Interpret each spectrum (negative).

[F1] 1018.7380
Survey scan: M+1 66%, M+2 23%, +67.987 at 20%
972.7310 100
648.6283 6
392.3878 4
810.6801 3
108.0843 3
The ion is C55H104NO15-. RT = 574 s Energy setting: 35.
Fragment ions: 392.3878: C26H50NO- | 648.6283: C42H82NO3- | 972.7310: C54H102NO13- (loss of CH2O2)

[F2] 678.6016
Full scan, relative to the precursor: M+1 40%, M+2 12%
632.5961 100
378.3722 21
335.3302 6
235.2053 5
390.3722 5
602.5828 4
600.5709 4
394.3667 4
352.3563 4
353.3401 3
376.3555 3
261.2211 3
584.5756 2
The ion is C42H80NO5-. RT = 579 s Energy setting: 35.
Fragment ions: 235.2053: C16H27O- | 335.3302: C23H43O- | 378.3722: C25H48NO- | 390.3722: C26H48NO- | 600.5709: C40H74NO2- (loss of C2H6O3) | 602.5828: C40H76NO2- (loss of C2H4O3) | 632.5961: C41H78NO3- (loss of CH2O2)

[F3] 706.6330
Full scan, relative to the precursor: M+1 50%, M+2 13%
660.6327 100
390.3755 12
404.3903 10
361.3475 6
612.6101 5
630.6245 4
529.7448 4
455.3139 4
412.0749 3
The ion is C44H84NO5-. RT = 609 s Energy setting: 35.
Fragment ions: 361.3475: C25H45O- | 390.3755: C26H48NO- | 404.3903: C27H50NO- | 612.6101: C42H78NO- (loss of C2H6O4) | 660.6327: C43H82NO3- (loss of CH2O2)

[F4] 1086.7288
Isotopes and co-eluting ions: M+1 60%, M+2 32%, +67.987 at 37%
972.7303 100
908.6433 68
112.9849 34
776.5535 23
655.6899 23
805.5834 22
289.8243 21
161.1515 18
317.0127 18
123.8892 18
The ion is C56H105NNaO17-. This ion alone may not settle the call. RT = 569 s Energy setting: 35.
Fragment ions: 112.9849: C2H2NaO4- | 805.5834: C45H82NaO10- | 908.6433: C49H91NNaO12-

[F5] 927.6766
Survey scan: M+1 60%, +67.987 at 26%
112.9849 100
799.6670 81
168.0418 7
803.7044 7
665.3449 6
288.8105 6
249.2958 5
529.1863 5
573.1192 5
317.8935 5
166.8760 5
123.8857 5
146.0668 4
The ion is C49H97N2NaO10P-. This ion alone may not settle the call. RT = 576 s Energy setting: 35.
Fragment ions: 112.9849: C2H2NaO4-

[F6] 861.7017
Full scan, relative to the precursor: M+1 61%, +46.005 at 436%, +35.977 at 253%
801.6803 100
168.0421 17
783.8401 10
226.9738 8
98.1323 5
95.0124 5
Fragments are those of a sphingomyelin. Mass fits SM 42:0;O2, C47H97N2O6P, as [M+HCOO]-. RT = 597 s Energy setting: 35.
Fragment ions: 95.0124: C5H3O2- | 168.0421: C4H11NO4P- | 801.6803: C46H94N2O6P- (loss of C2H4O2)

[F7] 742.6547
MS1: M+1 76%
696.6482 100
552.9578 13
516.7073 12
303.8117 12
The ion is C44H88NO7-. RT = 610 s Energy setting: 35.
Fragment ions: 696.6482: C43H86NO5- (loss of CH2O2)

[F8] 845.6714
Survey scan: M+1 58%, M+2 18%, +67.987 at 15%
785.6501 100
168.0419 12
SM 41:1;O2, C46H93N2O6P, [M+HCOO]-; sphingomyelin by its class-specific fragments. RT = 567 s Energy setting: 35.
Fragment ions: 168.0419: C4H11NO4P- | 785.6501: C45H90N2O6P- (loss of C2H4O2)

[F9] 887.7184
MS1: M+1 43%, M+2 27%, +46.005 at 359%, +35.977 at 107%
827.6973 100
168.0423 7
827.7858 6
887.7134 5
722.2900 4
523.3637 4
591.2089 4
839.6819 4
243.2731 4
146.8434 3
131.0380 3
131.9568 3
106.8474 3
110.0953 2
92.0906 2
Level 3: SM 44:1;O2 | C49H99N2O6P | [M+HCOO]-. RT = 610 s Energy setting: 35.
Fragment ions: 168.0423: C4H11NO4P- | 827.6973: C48H96N2O6P- (loss of C2H4O2) | 887.7134: C50H100N2O8P- precursor

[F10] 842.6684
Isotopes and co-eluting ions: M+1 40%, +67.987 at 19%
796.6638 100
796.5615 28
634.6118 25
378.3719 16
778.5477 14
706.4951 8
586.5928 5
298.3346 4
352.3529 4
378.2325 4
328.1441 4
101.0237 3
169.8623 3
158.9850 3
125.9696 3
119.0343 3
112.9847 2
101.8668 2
The ion is C48H92NO10-. RT = 570 s Energy setting: 35.
Fragment ions: 378.3719: C25H48NO- | 586.5928: C40H76NO- | 634.6118: C41H80NO3- | 796.6638: C47H90NO8- (loss of CH2O2)

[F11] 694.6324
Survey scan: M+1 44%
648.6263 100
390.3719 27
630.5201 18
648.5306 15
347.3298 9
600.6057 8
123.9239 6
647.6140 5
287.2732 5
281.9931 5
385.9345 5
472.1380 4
The ion is C43H84NO5-. RT = 607 s Energy setting: 35.
Fragment ions: 287.2732: C21H35- | 347.3298: C24H43O- | 390.3719: C26H48NO- | 600.6057: C41H78NO- (loss of C2H6O4) | 648.6263: C42H82NO3- (loss of CH2O2)

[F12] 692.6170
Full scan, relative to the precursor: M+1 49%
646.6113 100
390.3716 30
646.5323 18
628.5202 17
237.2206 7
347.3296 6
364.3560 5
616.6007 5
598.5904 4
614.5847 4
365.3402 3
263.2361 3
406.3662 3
The ion is C43H82NO5-. RT = 589 s Energy setting: 35.
Fragment ions: 237.2206: C16H29O- | 347.3296: C24H43O- | 364.3560: C24H46NO- | 390.3716: C26H48NO- | 616.6007: C41H78NO2- (loss of C2H4O3) | 646.6113: C42H80NO3- (loss of CH2O2)

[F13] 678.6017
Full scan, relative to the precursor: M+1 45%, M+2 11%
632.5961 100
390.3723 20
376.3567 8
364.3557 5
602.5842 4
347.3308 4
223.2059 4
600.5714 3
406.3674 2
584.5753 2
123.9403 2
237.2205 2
The ion is C42H80NO5-. Class: Sphingolipids. RT = 576 s Energy setting: 35.
Fragment ions: 364.3557: C24H46NO- | 376.3567: C25H46NO- | 390.3723: C26H48NO- | 602.5842: C40H76NO2- (loss of C2H4O3) | 632.5961: C41H78NO3- (loss of CH2O2)

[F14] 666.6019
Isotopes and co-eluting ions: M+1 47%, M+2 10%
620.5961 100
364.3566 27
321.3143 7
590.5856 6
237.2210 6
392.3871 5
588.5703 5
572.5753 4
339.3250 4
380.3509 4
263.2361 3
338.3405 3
The ion is C41H80NO5-. RT = 599 s Energy setting: 35.
Fragment ions: 237.2210: C16H29O- | 321.3143: C22H41O- | 364.3566: C24H46NO- | 392.3871: C26H50NO- | 572.5753: C39H74NO- (loss of C2H6O4) | 588.5703: C39H74NO2- (loss of C2H6O3) | 590.5856: C39H76NO2- (loss of C2H4O3) | 620.5961: C40H78NO3- (loss of CH2O2)

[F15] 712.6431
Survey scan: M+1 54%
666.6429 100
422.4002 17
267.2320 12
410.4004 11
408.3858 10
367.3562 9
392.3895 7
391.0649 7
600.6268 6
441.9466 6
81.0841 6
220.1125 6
Ion C43H86NO6-, likely [M+HCOO]- of C42H85NO4; structure open. RT = 606 s Energy setting: 35.
Fragment ions: 267.2320: C17H31O2- | 367.3562: C24H47O2- | 392.3895: C26H50NO- | 408.3858: C26H50NO2- | 410.4004: C26H52NO2- | 422.4002: C27H52NO2- | 666.6429: C42H84NO4- (loss of CH2O2)

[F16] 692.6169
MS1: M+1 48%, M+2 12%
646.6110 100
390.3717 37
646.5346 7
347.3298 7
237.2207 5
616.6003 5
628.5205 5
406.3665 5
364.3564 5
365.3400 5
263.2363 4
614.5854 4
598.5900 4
The ion is C43H82NO5-. RT = 594 s Energy setting: 35.
Fragment ions: 237.2207: C16H29O- | 263.2363: C18H31O- | 347.3298: C24H43O- | 364.3564: C24H46NO- | 365.3400: C24H45O2- | 390.3717: C26H48NO- | 406.3665: C26H48NO2- | 598.5900: C41H76NO- (loss of C2H6O4) | 614.5854: C41H76NO2- (loss of C2H6O3) | 616.6003: C41H78NO2- (loss of C2H4O3) | 646.6110: C42H80NO3- (loss of CH2O2)

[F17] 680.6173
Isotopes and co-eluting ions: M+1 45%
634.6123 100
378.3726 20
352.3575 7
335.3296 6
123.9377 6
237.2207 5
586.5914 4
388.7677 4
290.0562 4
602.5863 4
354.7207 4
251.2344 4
The ion is C42H82NO5-. RT = 617 s Energy setting: 35.
Fragment ions: 237.2207: C16H29O- | 335.3296: C23H43O- | 352.3575: C23H46NO- | 378.3726: C25H48NO- | 586.5914: C40H76NO- (loss of C2H6O4) | 602.5863: C40H76NO2- (loss of C2H6O3) | 634.6123: C41H80NO3- (loss of CH2O2)

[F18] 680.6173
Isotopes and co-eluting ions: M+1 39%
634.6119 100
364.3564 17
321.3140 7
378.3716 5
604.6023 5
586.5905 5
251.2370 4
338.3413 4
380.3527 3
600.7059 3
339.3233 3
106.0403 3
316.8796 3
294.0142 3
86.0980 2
The ion is C42H82NO5-. RT = 604 s Energy setting: 35.
Fragment ions: 251.2370: C17H31O- | 321.3140: C22H41O- | 364.3564: C24H46NO- | 378.3716: C25H48NO- | 586.5905: C40H76NO- (loss of C2H6O4) | 604.6023: C40H78NO2- (loss of C2H4O3) | 634.6119: C41H80NO3- (loss of CH2O2)

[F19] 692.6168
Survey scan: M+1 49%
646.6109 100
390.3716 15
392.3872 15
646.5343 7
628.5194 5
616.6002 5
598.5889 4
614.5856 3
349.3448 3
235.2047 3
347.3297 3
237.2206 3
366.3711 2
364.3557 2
The ion is C43H82NO5-. RT = 597 s Energy setting: 35.
Fragment ions: 390.3716: C26H48NO- | 392.3872: C26H50NO- | 598.5889: C41H76NO- (loss of C2H6O4) | 616.6002: C41H78NO2- (loss of C2H4O3) | 646.6109: C42H80NO3- (loss of CH2O2)

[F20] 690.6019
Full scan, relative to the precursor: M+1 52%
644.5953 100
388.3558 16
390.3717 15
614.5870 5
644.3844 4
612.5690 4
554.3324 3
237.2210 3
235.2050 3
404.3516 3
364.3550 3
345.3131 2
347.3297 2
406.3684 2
The ion is C43H80NO5-. RT = 566 s Energy setting: 35.
Fragment ions: 388.3558: C26H46NO- | 390.3717: C26H48NO- | 614.5870: C41H76NO2- (loss of C2H4O3) | 644.5953: C42H78NO3- (loss of CH2O2)

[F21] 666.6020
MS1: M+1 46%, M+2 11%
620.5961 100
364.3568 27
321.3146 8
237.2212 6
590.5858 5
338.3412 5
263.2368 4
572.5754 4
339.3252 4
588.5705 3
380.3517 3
The ion is C41H80NO5-. RT = 593 s Energy setting: 35.
Fragment ions: 237.2212: C16H29O- | 263.2368: C18H31O- | 321.3146: C22H41O- | 338.3412: C22H44NO- | 364.3568: C24H46NO- | 572.5754: C39H74NO- (loss of C2H6O4) | 590.5858: C39H76NO2- (loss of C2H4O3) | 620.5961: C40H78NO3- (loss of CH2O2)

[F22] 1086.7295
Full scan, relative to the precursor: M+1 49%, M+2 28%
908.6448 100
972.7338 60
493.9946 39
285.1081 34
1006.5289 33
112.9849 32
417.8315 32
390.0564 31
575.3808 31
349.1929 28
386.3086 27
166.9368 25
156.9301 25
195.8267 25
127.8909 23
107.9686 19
The ion is C56H105NNaO17-. This ion alone may not settle the call. RT = 576 s Energy setting: 35.
Fragment ions: 112.9849: C2H2NaO4- | 386.3086: C25H40NO2- | 908.6448: C49H91NNaO12-

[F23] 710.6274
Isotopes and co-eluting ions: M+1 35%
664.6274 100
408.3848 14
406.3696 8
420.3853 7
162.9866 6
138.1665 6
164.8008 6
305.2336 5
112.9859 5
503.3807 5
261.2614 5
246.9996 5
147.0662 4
Ion C43H84NO6-, likely [M+HCOO]- of C42H83NO4; structure open. RT = 568 s Energy setting: 35.
Fragment ions: 147.0662: C6H11O4- | 305.2336: C16H33O5- | 406.3696: C26H48NO2- | 408.3848: C26H50NO2- | 420.3853: C27H50NO2- | 664.6274: C42H82NO4- (loss of CH2O2)

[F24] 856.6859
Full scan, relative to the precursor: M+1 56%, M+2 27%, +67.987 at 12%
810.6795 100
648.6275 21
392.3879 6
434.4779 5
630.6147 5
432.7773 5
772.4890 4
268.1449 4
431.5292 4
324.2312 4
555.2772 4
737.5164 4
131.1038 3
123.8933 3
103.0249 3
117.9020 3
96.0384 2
The ion is C49H94NO10-. Class: Sphingolipids. RT = 586 s Energy setting: 35.
Fragment ions: 324.2312: C22H30NO- | 392.3879: C26H50NO- | 630.6147: C42H80NO2- | 648.6275: C42H82NO3- | 810.6795: C48H92NO8- (loss of CH2O2)

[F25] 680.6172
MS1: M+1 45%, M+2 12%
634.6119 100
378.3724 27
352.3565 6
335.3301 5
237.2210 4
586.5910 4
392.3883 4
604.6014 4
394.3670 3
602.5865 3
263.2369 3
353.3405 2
The ion is C42H82NO5-. RT = 614 s Energy setting: 35.
Fragment ions: 237.2210: C16H29O- | 335.3301: C23H43O- | 352.3565: C23H46NO- | 378.3724: C25H48NO- | 634.6119: C41H80NO3- (loss of CH2O2)

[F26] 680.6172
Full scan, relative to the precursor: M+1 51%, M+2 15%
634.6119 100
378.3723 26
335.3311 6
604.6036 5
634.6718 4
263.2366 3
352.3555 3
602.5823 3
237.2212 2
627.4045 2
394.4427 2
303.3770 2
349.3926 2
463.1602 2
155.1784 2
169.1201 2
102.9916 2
The ion is C42H82NO5-. Class: Sphingolipids. RT = 608 s Energy setting: 35.
Fragment ions: 335.3311: C23H43O- | 378.3723: C25H48NO- | 604.6036: C40H78NO2- (loss of C2H4O3) | 634.6119: C41H80NO3- (loss of CH2O2)

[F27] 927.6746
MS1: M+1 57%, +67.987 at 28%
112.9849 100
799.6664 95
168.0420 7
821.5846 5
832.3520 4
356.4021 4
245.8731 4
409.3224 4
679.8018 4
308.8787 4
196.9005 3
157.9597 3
The ion is C49H97N2NaO10P-. This ion alone may not settle the call. RT = 583 s Energy setting: 35.
Fragment ions: 112.9849: C2H2NaO4-

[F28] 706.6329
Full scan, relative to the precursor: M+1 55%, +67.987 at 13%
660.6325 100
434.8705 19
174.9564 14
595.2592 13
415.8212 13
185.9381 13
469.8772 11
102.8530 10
The ion is C44H84NO5-. RT = 615 s Energy setting: 35.
Fragment ions: 660.6325: C43H82NO3- (loss of CH2O2)

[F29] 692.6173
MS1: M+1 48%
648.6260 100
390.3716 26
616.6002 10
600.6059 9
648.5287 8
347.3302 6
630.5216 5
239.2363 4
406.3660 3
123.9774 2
The ion is C43H82NO5-. RT = 603 s Energy setting: 35.
Fragment ions: 347.3302: C24H43O- | 390.3716: C26H48NO- | 600.6059: C41H78NO- (loss of C2H4O4) | 616.6002: C41H78NO2- (loss of C2H4O3) | 648.6260: C42H82NO3- (loss of CO2)

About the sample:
Sample origin: Homo sapiens
Mass spectrometer: Obitrap ID-X Tribrid
Decomposition stage: Fresh
Time: 2-10 days (fresh, pre-placement)
Clinical group: deceased body donor
Method: HILIC, negative ESI, metabolomics
Material: tibial bone
Dataset: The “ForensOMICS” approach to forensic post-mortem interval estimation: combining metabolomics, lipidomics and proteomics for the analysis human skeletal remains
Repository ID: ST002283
